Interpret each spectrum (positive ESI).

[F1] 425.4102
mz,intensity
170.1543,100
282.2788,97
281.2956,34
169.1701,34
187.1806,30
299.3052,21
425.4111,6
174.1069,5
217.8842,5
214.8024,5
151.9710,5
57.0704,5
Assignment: C26H53N2O2+; most likely C26H52N2O2 as [M+H]+. No structure assigned. RT 183 s.
Structure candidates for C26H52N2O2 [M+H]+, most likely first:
  20% CCCCCCCCCCCCCCCC(=O)NCCNC(=O)CCCCCCC (in silico)
  80% other
Annotated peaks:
  57.0704 C4H9+
  169.1701 C10H21N2+
  170.1543 C10H20NO+
  187.1806 C10H23N2O+
  281.2956 C18H37N2+
  282.2788 C18H36NO+
  299.3052 C18H39N2O+
  425.4111 precursor

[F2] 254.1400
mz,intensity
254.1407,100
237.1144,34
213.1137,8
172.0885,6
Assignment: C14H16N5+; most likely C14H15N5 as [M+H]+. No structure assigned. RT 117 s.
Annotated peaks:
  213.1137 C12H13N4+ loss of C2H3N
  237.1144 C14H13N4+ loss of NH3
  254.1407 precursor

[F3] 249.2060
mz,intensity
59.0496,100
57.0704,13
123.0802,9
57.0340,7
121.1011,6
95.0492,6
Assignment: C13H29O4+; most likely C13H28O4 as [M+H]+. No structure assigned. RT 140 s.
Structure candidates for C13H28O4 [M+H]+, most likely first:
  13% Tripropylene glycol butyl ether, CCCCOC(CC)OC(C)COC(O)CC
  3% 2-[2-[2-(2-methylpropoxy)propoxy]propoxy]propan-1-ol, CC(C)COC(C)COC(C)COC(C)CO
  3% Tri(propylene glycol) butyl ether, CCCCOCC(C)OCC(C)OCC(C)O
  81% other
Annotated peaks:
  57.0340 C3H5O+
  57.0704 C4H9+
  59.0496 C3H7O+
  95.0492 C6H7O+
  121.1011 C9H13+
  123.0802 C8H11O+

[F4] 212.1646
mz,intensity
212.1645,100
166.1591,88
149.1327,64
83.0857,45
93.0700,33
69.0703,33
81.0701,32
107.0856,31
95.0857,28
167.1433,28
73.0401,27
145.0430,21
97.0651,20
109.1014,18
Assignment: Composition C12H22NO2+; not identified further. RT 130 s.
Annotated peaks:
  69.0703 C5H9+
  81.0701 C6H9+
  83.0857 C6H11+
  93.0700 C7H9+
  95.0857 C7H11+
  97.0651 C6H9O+
  107.0856 C8H11+
  109.1014 C8H13+
  149.1327 C11H17+ loss of CH5NO2
  166.1591 C11H20N+ loss of CH2O2
  167.1433 C11H19O+ loss of CH3NO
  212.1645 precursor

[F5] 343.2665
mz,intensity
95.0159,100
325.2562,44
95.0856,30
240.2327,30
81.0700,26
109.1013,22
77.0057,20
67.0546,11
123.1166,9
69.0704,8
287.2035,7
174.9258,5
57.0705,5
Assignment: Ion formula probably C20H39O2S+. RT 134 s.
Annotated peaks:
  57.0705 C4H9+
  67.0546 C5H7+
  69.0704 C5H9+
  77.0057 C2H5OS+
  81.0700 C6H9+
  95.0159 C2H7O2S+
  95.0856 C7H11+
  109.1013 C8H13+
  123.1166 C9H15+
  287.2035 C16H31O2S+ loss of C4H8
  325.2562 C20H37OS+ loss of H2O

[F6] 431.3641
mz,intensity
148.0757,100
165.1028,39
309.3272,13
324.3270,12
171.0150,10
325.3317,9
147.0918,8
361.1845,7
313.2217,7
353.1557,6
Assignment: C27H47N2O2+; most likely C27H46N2O2 as [M+H]+. No structure assigned. RT 179 s.
Annotated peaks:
  147.0918 C9H11N2+
  148.0757 C9H10NO+
  165.1028 C9H13N2O+
  309.3272 C20H41N2+
  324.3270 C21H42NO+

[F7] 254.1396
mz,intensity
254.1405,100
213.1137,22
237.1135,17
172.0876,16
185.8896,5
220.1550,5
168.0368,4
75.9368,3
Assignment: Composition C14H16N5+; not identified further. RT 831 s.
Annotated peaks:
  172.0876 C10H10N3+ loss of C4H6N2
  213.1137 C12H13N4+ loss of C2H3N
  237.1135 C14H13N4+ loss of NH3
  254.1405 precursor

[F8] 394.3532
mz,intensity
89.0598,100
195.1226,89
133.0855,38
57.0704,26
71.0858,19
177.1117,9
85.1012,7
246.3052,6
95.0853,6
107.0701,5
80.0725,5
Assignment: C21H48NO5+; most likely C21H44O5 as [M+NH4]+. No structure assigned. Likely class: Organooxygen compounds. RT 163 s.
Structure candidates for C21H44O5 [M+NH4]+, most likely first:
  30% 2-[2-[2-(2-tridecoxyethoxy)ethoxy]ethoxy]ethanol, CCCCCCCCCCCCCOCCOCCOCCOCCO
  5% 2-[2-[2-[2-(11-methyldodecoxy)ethoxy]ethoxy]ethoxy]ethanol, CC(C)CCCCCCCCCCOCCOCCOCCOCCO
  65% other
Annotated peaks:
  57.0704 C4H9+
  71.0858 C5H11+
  85.1012 C6H13+
  95.0853 C7H11+
  107.0701 C4H11O3+
  195.1226 C8H19O5+

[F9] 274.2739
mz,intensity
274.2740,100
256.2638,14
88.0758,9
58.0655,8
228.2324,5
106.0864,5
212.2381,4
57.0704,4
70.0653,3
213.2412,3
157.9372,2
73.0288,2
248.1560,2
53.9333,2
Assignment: Composition C16H36NO2+; not identified further. RT 132 s.
Annotated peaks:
  57.0704 C4H9+
  73.0288 C3H5O2+
  212.2381 C14H30N+ loss of C2H6O2
  228.2324 C14H30NO+ loss of C2H6O
  256.2638 C16H34NO+ loss of H2O
  274.2740 precursor

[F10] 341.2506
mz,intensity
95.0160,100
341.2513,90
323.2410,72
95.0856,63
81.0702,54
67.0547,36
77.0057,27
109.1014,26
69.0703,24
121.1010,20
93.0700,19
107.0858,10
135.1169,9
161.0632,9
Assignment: Precursor ion composition C20H37O2S+; no structure assigned. RT 145 s.
Annotated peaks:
  67.0547 C5H7+
  69.0703 C5H9+
  77.0057 C2H5OS+
  81.0702 C6H9+
  93.0700 C7H9+
  95.0160 C2H7O2S+
  95.0856 C7H11+
  107.0858 C8H11+
  109.1014 C8H13+
  121.1010 C9H13+
  135.1169 C10H15+
  161.0632 C7H13O2S+
  323.2410 C20H35OS+ loss of H2O
  341.2513 precursor

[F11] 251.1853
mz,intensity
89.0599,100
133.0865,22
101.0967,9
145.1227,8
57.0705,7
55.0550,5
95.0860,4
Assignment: Level 2: Tetraethyleneglycol monobutyl ether | C12H26O5 | [M+H]+ | CCCCOCCOCCOCCOCCO. RT 127 s.
Annotated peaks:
  55.0550 C4H7+
  57.0705 C4H9+
  89.0599 C4H9O2+
  101.0967 C6H13O+
  133.0865 C6H13O3+
  145.1227 C8H17O2+

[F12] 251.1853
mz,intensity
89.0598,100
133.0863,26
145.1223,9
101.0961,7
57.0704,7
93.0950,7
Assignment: Level 2: Tetraethyleneglycol monobutyl ether | C12H26O5 | [M+H]+ | CCCCOCCOCCOCCOCCO. RT 606 s.
Annotated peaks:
  57.0704 C4H9+
  89.0598 C4H9O2+
  101.0961 C6H13O+
  133.0863 C6H13O3+
  145.1223 C8H17O2+

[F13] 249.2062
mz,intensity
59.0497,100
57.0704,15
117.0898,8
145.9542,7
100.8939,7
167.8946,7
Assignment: C13H29O4+; most likely C13H28O4 as [M+H]+. No structure assigned. Likely class: Organooxygen compounds. RT 619 s.
Structure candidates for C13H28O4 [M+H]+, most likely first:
  11% Tri(propylene glycol) butyl ether, CCCCOCC(C)OCC(C)OCC(C)O
  4% 2-[2-(2-butoxypropoxy)propoxy]propan-1-ol, CCCCOC(C)COC(C)COC(C)CO
  3% 3-[3-(3-butoxypropoxy)propoxy]propan-1-ol, CCCCOCCCOCCCOCCCO
  82% other
Annotated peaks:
  57.0704 C4H9+
  59.0497 C3H7O+

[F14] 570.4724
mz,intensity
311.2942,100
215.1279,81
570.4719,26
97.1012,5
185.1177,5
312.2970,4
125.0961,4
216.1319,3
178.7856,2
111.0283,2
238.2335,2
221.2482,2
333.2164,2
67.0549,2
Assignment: Formula only (level 4): ion C33H64NO6+; adduct uncertain. RT 345 s.
Annotated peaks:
  97.1012 C7H13+
  125.0961 C8H13O+
  185.1177 C10H17O3+
  215.1279 C11H19O4+
  311.2942 C20H39O2+
  570.4719 precursor

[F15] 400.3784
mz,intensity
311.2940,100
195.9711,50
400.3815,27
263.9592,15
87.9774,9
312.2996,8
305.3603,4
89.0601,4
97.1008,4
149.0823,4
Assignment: Composition C24H50NO3+; not identified further. RT 339 s.
Annotated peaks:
  311.2940 C20H39O2+ loss of C4H11NO
  400.3815 precursor

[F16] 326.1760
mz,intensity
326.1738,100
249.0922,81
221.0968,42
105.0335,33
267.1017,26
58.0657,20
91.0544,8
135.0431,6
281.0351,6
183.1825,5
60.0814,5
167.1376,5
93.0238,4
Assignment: Composition C20H24NO3+; not identified further. RT 122 s.
Annotated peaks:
  58.0657 C3H8N+
  60.0814 C3H10N+
  91.0544 C7H7+
  105.0335 C7H5O+
  221.0968 C16H13O+
  249.0922 C17H13O2+ loss of C3H11NO
  267.1017 C17H15O3+ loss of C3H9N
  326.1738 precursor

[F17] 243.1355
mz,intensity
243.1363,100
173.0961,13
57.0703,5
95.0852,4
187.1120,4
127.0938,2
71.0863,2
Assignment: Composition C14H20NaO2+; not identified further. Another ion of the same compound would help confirm this. RT 151 s.
Annotated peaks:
  57.0703 C4H9+
  71.0863 C5H11+
  95.0852 C7H11+
  173.0961 C12H13O+ loss of C2H7NaO
  187.1120 C13H15O+ loss of CH5NaO
  243.1363 precursor

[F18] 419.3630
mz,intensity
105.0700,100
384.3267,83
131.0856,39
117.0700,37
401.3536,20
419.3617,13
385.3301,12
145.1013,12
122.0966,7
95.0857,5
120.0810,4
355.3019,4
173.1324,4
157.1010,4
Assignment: C26H47N2O2+; most likely C26H46N2O2 as [M+H]+. No structure assigned. RT 141 s.
Annotated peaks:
  95.0857 C7H11+
  105.0700 C8H9+
  117.0700 C9H9+
  120.0810 C8H10N+
  122.0966 C8H12N+
  131.0856 C10H11+
  145.1013 C11H13+
  157.1010 C12H13+
  173.1324 C13H17+
  384.3267 C26H42NO+ loss of H2O + NH3
  401.3536 C26H45N2O+ loss of H2O
  419.3617 precursor

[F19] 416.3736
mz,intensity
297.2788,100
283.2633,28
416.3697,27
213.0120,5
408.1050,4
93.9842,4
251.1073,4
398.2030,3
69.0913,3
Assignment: Composition C24H50NO4+; not identified further. RT 297 s.
Annotated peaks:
  283.2633 C18H35O2+
  297.2788 C19H37O2+
  416.3697 precursor

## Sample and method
Instrument: Q Exactive
Study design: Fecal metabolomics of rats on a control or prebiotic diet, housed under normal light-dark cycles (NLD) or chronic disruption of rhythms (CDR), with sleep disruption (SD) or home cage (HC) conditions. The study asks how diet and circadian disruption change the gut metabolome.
Run details: run type: blank
Title: ONR Primary - Rat - fecal
MassIVE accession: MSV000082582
